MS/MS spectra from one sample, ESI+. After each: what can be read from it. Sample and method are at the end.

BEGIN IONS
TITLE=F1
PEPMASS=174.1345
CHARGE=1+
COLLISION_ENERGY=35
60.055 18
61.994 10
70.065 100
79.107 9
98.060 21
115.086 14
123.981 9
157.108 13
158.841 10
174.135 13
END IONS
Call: Ion C6H16N5O+, likely [M+H]+ of C6H15N5O; structure open. It comes off at 720 s.
Ranked candidates for C6H15N5O [M+H]+: 2-amino-5-carbamimidamidopentanimidic acid, N=C(N)NCCCC(N)C(N)=O (0.44); none of these (0.56)
Peaks: 70.065 = C4H8N+; 115.086 = C5H11N2O+; 157.108 = C6H13N4O+; 174.135 = precursor

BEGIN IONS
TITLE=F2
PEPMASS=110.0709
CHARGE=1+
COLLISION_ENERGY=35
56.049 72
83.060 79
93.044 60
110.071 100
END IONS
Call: Ion formula C5H8N3+; adduct and structure open. Possibly formed in the source. It comes off at 732 s.
Peaks: 56.049 = C3H6N+; 83.060 = C4H7N2+; 93.044 = C5H5N2+; 110.071 = precursor

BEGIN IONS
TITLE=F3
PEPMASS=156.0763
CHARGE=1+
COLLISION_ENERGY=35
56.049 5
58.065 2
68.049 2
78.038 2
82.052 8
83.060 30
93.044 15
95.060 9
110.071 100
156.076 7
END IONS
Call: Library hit: histidine; C6H9N3O2; [M+H]+; NC(Cc1cnc[nH]1)C(=O)O. It comes off at 724 s.
Peaks: 56.049 = C3H6N+; 68.049 = C4H6N+; 83.060 = C4H7N2+ (piece *Cc1cnc[nH]1); 93.044 = C5H5N2+; 95.060 = C5H7N2+; 110.071 = C5H8N3+ histidine immonium; 156.076 = precursor

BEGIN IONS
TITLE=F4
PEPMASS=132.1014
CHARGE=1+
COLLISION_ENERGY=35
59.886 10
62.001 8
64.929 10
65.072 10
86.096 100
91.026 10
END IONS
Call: Ion C6H14NO2+, likely [M+H]+ of C6H13NO2; structure open. Likely class: Carboxylic acids and derivatives. It comes off at 726 s.
Ranked candidates for C6H13NO2 [M+H]+: Isoleucine, CCC(C)C(N)C(=O)O (0.30); Leucine, CC(C)CC(N)C(=O)O (0.05); none of these (0.65)
Peaks: 86.096 = C5H12N+

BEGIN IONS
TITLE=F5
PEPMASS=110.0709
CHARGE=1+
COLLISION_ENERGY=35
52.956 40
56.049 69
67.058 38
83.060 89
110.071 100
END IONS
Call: Ion formula C5H8N3+; adduct and structure open. Possibly formed in the source. It comes off at 736 s.
Peaks: 56.049 = C3H6N+; 83.060 = C4H7N2+; 110.071 = precursor

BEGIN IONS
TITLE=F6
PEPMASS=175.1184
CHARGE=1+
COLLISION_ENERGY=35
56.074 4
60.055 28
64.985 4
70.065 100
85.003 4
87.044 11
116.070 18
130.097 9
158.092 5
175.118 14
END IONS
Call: Level 2: Arginine | C6H14N4O2 | [M+H]+ | N=C(N)NCCCC(N)C(=O)O. Class: Organic acids and derivatives / Carboxylic acids and derivatives. It comes off at 710 s.
Peaks: 70.065 = C4H8N+; 116.070 = C5H10NO2+ (piece *CCCC(N)C(=O)O); 130.097 = C5H12N3O+; 158.092 = C6H12N3O2+; 175.118 = precursor

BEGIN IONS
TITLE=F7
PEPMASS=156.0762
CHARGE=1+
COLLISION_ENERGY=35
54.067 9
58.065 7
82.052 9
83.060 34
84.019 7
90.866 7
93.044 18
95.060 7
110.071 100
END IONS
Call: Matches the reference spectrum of histidine. Formula C6H9N3O2, ion [M+H]+, structure NC(Cc1cnc[nH]1)C(=O)O. It comes off at 752 s.
Peaks: 83.060 = C4H7N2+ (piece *Cc1cnc[nH]1); 93.044 = C5H5N2+; 95.060 = C5H7N2+; 110.071 = C5H8N3+ histidine immonium

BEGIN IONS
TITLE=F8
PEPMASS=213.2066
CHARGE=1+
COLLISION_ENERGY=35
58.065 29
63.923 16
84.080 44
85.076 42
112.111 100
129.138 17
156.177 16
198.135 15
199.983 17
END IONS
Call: Ion formula C11H25N4+; adduct and structure open. It comes off at 731 s.
Peaks: 58.065 = C3H8N+; 84.080 = C5H10N+; 85.076 = C4H9N2+; 112.111 = C7H14N+; 129.138 = C7H17N2+

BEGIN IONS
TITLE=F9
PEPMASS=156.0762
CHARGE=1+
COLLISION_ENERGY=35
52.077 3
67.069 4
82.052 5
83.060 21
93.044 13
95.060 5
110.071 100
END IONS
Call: C6H9N3O2, seen as [M+H]+. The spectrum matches histidine, NC(Cc1cnc[nH]1)C(=O)O (MSI level 2). It comes off at 745 s.
Peaks: 83.060 = C4H7N2+ (piece *Cc1cnc[nH]1); 93.044 = C5H5N2+; 95.060 = C5H7N2+; 110.071 = C5H8N3+ histidine immonium

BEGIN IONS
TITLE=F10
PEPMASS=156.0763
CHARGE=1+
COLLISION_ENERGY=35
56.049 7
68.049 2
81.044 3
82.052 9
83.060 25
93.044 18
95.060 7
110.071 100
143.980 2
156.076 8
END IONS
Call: C6H9N3O2, seen as [M+H]+. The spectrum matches histidine, NC(Cc1cnc[nH]1)C(=O)O (MSI level 2). It comes off at 736 s.
Peaks: 56.049 = C3H6N+; 68.049 = C4H6N+; 81.044 = C4H5N2+ (piece *Cc1cnc[nH]1); 83.060 = C4H7N2+ (piece *Cc1cnc[nH]1); 93.044 = C5H5N2+; 95.060 = C5H7N2+; 110.071 = C5H8N3+ histidine immonium; 156.076 = precursor

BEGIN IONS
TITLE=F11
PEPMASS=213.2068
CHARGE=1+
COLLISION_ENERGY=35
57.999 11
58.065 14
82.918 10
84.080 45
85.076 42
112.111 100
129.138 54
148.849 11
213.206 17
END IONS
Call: Ion formula C11H25N4+; adduct and structure open. It comes off at 735 s.
Peaks: 58.065 = C3H8N+; 84.080 = C5H10N+; 85.076 = C4H9N2+; 112.111 = C7H14N+; 129.138 = C7H17N2+; 213.206 = precursor

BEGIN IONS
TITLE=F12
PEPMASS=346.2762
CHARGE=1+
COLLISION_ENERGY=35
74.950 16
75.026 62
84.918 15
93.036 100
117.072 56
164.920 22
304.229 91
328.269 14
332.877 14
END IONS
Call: Formula C19H39NO2S ([M+H]+), rings plus double bonds: 1. No structure assigned. It comes off at 798 s.
Peaks: 75.026 = C3H7S+; 93.036 = C3H9OS+; 117.072 = C6H13S+; 304.229 = C16H34NO2S+

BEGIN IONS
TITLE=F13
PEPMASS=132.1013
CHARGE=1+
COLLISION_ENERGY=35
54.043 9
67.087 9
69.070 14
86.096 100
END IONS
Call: Ion C6H14NO2+, likely [M+H]+ of C6H13NO2; structure open. It comes off at 701 s.
Ranked candidates for C6H13NO2 [M+H]+: Isoleucine, CCC(C)C(N)C(=O)O (0.30); Leucine, CC(C)CC(N)C(=O)O (0.18); Norleucine, CCCCC(N)C(=O)O (0.09); none of these (0.43)
Peaks: 69.070 = C5H9+; 86.096 = C5H12N+

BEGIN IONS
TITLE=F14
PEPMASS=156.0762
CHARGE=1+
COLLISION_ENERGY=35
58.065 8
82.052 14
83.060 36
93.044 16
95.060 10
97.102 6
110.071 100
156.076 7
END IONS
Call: C6H9N3O2, seen as [M+H]+. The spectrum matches histidine, NC(Cc1cnc[nH]1)C(=O)O (MSI level 2). Class: Organic acids and derivatives / Carboxylic acids and derivatives. It comes off at 749 s.
Peaks: 83.060 = C4H7N2+ (piece *Cc1cnc[nH]1); 93.044 = C5H5N2+; 95.060 = C5H7N2+; 110.071 = C5H8N3+ histidine immonium; 156.076 = precursor

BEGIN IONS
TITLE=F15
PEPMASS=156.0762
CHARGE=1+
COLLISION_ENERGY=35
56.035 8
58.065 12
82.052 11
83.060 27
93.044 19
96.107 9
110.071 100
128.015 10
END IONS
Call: C6H9N3O2, seen as [M+H]+; assigned to histidine, NC(Cc1c[nH]cn1)C(=O)O. Likely class: Carboxylic acids and derivatives. It comes off at 755 s.
Ranked candidates for C6H9N3O2 [M+H]+: histidine, NC(Cc1c[nH]cn1)C(=O)O (0.90); none of these (0.10)
Peaks: 58.065 = C3H8N+; 83.060 = C4H7N2+ (piece *Cc1c[nH]cn1); 93.044 = C5H5N2+; 110.071 = C5H8N3+ histidine immonium

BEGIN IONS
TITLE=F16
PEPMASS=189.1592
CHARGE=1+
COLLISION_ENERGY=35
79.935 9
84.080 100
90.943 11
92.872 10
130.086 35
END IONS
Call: Ion formula C9H21N2O2+; adduct and structure open. Likely class: Carboxylic acids and derivatives. It comes off at 686 s.
Peaks: 84.080 = C5H10N+; 130.086 = C6H12NO2+

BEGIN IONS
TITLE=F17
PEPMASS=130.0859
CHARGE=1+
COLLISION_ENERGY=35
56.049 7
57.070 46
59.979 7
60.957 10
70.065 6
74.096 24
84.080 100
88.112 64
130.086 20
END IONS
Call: Ion C6H12NO2+, likely [M+H]+ of C6H11NO2; structure open. It comes off at 720 s.
Ranked candidates for C6H11NO2 [M+H]+: Pipecolic acid, O=C(O)C1CCCCN1 (0.10); 2-iminohexanoic acid, CCCCC(=N)C(=O)O (0.04); cycloleucine, NC1(C(=O)O)CCCC1 (0.04); 4-Methyl-2-pyroolidine carboxylic acid, CC1CNC(C(=O)O)C1 (0.04); none of these (0.78)
Peaks: 56.049 = C3H6N+; 57.070 = C4H9+; 70.065 = C4H8N+; 74.096 = C4H12N+; 84.080 = C5H10N+; 130.086 = precursor

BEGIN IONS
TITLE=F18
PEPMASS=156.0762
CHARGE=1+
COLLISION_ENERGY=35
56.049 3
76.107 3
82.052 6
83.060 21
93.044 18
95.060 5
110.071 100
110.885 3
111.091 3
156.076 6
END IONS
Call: C6H9N3O2, seen as [M+H]+. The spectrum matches histidine, NC(Cc1cnc[nH]1)C(=O)O (MSI level 2). Compound class: Organic acids and derivatives / Carboxylic acids and derivatives. It comes off at 742 s.
Peaks: 56.049 = C3H6N+; 83.060 = C4H7N2+ (piece *Cc1cnc[nH]1); 93.044 = C5H5N2+; 95.060 = C5H7N2+; 110.071 = C5H8N3+ histidine immonium; 156.076 = precursor

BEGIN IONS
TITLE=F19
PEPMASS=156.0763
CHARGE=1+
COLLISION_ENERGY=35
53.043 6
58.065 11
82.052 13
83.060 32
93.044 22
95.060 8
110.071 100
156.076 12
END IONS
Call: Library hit: histidine; C6H9N3O2; [M+H]+; NC(Cc1cnc[nH]1)C(=O)O. It comes off at 721 s.
Peaks: 83.060 = C4H7N2+ (piece *Cc1cnc[nH]1); 93.044 = C5H5N2+; 95.060 = C5H7N2+; 110.071 = C5H8N3+ histidine immonium; 156.076 = precursor

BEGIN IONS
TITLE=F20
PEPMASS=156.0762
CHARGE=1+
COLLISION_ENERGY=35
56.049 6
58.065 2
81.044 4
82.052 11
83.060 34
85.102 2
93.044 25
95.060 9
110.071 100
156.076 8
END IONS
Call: [M+H]+, C6H9N3O2, [nH]1cncc1CC(N)C(=O)O, histidine [level 2]. It comes off at 733 s.
Peaks: 56.049 = C3H6N+; 81.044 = C4H5N2+ (piece *Cc1cnc[nH]1); 83.060 = C4H7N2+ (piece *Cc1cnc[nH]1); 93.044 = C5H5N2+; 95.060 = C5H7N2+; 110.071 = C5H8N3+ histidine immonium; 156.076 = precursor

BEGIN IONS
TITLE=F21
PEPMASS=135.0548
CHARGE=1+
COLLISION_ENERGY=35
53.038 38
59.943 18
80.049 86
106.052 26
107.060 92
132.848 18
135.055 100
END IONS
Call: Ion formula C7H7N2O+; adduct and structure open. It comes off at 864 s.
Peaks: 53.038 = C4H5+; 80.049 = C5H6N+; 106.052 = C6H6N2+•; 107.060 = C6H7N2+; 135.055 = precursor

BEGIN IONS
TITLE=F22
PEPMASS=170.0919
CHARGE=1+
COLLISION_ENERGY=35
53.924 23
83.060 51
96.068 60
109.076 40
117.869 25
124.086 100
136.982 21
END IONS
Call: Ion C7H12N3O2+, likely [M+H]+ of C7H11N3O2; structure open. Likely class: Carboxylic acids and derivatives. It comes off at 726 s.
Ranked candidates for C7H11N3O2 [M+H]+: 1-Methyl-L-histidine, Cn1cnc(CC(N)C(=O)O)c1 (0.39); 3-methylhistidine, Cn1cncc1CC(N)C(=O)O (0.29); none of these (0.32)
Peaks: 83.060 = C4H7N2+; 109.076 = C6H9N2+; 124.086 = C6H10N3+

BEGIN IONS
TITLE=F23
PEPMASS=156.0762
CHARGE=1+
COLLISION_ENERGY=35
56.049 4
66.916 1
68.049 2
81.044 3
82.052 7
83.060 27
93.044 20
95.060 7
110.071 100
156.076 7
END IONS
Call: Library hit: histidine; C6H9N3O2; [M+H]+; c1ncc(CC(N)C(=O)O)[nH]1. It comes off at 728 s.
Peaks: 56.049 = C3H6N+; 68.049 = C4H6N+; 81.044 = C4H5N2+ (piece *Cc1cnc[nH]1); 83.060 = C4H7N2+ (piece *Cc1cnc[nH]1); 93.044 = C5H5N2+; 95.060 = C5H7N2+; 110.071 = C5H8N3+ histidine immonium; 156.076 = precursor

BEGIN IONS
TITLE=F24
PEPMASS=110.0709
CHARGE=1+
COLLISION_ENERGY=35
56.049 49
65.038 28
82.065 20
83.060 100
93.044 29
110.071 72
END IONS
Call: Ion formula C5H8N3+; adduct and structure open. Possibly formed in the source. It comes off at 726 s.
Peaks: 56.049 = C3H6N+; 83.060 = C4H7N2+; 93.044 = C5H5N2+; 110.071 = precursor

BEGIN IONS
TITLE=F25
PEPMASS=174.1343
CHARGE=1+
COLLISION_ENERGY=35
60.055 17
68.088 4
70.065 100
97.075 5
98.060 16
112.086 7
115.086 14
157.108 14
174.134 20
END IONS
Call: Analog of Arginine (N=C(N)NCCCC(N)C(=O)O); mass difference -0.9840, +HN -O. (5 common, 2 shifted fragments) Formula C6H15N5O, [M+H]+. Most simply O replaced by NH (such as acid to amide), position undetermined. The formula is firmer than the structure. It comes off at 714 s.
Peaks: 70.065 = C4H8N+; 97.075 = C5H9N2+; 112.086 = C5H10N3+; 115.086 = C5H11N2O+; 157.108 = C6H13N4O+; 174.134 = precursor

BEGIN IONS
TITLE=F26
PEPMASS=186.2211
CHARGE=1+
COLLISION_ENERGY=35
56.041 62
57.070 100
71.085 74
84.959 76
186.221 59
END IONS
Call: Ion formula C12H28N+; adduct and structure open. It comes off at 722 s.
Peaks: 57.070 = C4H9+; 71.085 = C5H11+; 186.221 = precursor

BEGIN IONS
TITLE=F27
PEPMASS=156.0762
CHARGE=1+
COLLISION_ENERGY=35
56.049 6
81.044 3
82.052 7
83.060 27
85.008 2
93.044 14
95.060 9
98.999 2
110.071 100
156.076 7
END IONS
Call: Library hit: histidine; C6H9N3O2; [M+H]+; NC(Cc1cnc[nH]1)C(=O)O. Compound class: Organic acids and derivatives / Carboxylic acids and derivatives. It comes off at 739 s.
Peaks: 56.049 = C3H6N+; 81.044 = C4H5N2+ (piece *Cc1cnc[nH]1); 83.060 = C4H7N2+ (piece *Cc1cnc[nH]1); 93.044 = C5H5N2+; 95.060 = C5H7N2+; 110.071 = C5H8N3+ histidine immonium; 156.076 = precursor

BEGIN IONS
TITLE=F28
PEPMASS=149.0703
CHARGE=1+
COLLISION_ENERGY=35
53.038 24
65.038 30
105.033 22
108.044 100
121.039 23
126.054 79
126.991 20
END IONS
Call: Ion formula C8H9N2O+; adduct and structure open. It comes off at 799 s.
Peaks: 53.038 = C4H5+; 65.038 = C5H5+; 105.033 = C7H5O+; 108.044 = C6H6NO+; 121.039 = C6H5N2O+

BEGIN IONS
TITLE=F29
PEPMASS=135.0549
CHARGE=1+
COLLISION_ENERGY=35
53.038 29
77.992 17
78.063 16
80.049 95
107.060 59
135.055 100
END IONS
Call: Ion formula C7H7N2O+; adduct and structure open. It comes off at 896 s.
Ranked candidates: 5,6-dihydropyrrolo[2,3-c]pyridin-7-one, O=C1NCC=C2C=CN=C12 as [M+H]+ (0.08); 3,5-diaminobenzoic acid, Nc1cc(N)cc(C(=O)O)c1 as [M+H-H2O]+ (0.05); none of these (0.87)
Peaks: 53.038 = C4H5+; 80.049 = C5H6N+; 107.060 = C6H7N2+; 135.055 = precursor

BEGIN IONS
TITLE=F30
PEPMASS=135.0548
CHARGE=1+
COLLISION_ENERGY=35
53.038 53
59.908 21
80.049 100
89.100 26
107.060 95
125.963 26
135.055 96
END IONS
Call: Ion formula C7H7N2O+; adduct and structure open. It comes off at 885 s.
Peaks: 53.038 = C4H5+; 80.049 = C5H6N+; 107.060 = C6H7N2+; 135.055 = precursor

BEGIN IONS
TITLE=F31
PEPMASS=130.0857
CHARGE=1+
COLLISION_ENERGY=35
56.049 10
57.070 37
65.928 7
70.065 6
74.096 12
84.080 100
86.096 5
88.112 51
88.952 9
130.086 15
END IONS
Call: Ion C6H12NO2+, likely [M+H]+ of C6H11NO2; structure open. It comes off at 717 s.
Ranked candidates for C6H11NO2 [M+H]+: 2-iminohexanoic acid, CCCCC(=N)C(=O)O (0.04); 2-imino-3-methylpentanoic acid, CCC(C)C(=N)C(=O)O (0.04); Pipecolic acid, O=C(O)C1CCCCN1 (0.03); none of these (0.89)
Peaks: 56.049 = C3H6N+; 57.070 = C4H9+; 70.065 = C4H8N+; 74.096 = C4H12N+; 84.080 = C5H10N+; 86.096 = C5H12N+; 130.086 = precursor

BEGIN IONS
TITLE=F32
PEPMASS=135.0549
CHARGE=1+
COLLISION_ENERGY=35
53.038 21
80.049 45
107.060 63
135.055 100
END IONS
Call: Ion formula C7H7N2O+; adduct and structure open. It comes off at 785 s.
Peaks: 53.038 = C4H5+; 80.049 = C5H6N+; 107.060 = C6H7N2+; 135.055 = precursor

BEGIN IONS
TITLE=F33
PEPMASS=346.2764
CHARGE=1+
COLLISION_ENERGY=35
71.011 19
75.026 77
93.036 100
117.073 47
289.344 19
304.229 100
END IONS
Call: Level 4: C19H39NO2S | [M+H]+. It comes off at 773 s.
Peaks: 75.026 = C3H7S+; 93.036 = C3H9OS+; 117.073 = C6H13S+; 304.229 = C16H34NO2S+

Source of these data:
Species: Homo sapiens
Mass spectrometer: Obitrap ID-X Tribrid
Study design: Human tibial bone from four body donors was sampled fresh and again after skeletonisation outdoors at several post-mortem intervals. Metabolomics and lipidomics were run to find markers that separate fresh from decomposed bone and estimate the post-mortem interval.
Decomposition stage: Fresh
Time: 2-10 days (fresh, pre-placement)
Method: HILIC, positive ESI, metabolomics
Material: tibial bone
Clinical group: deceased body donor
Project: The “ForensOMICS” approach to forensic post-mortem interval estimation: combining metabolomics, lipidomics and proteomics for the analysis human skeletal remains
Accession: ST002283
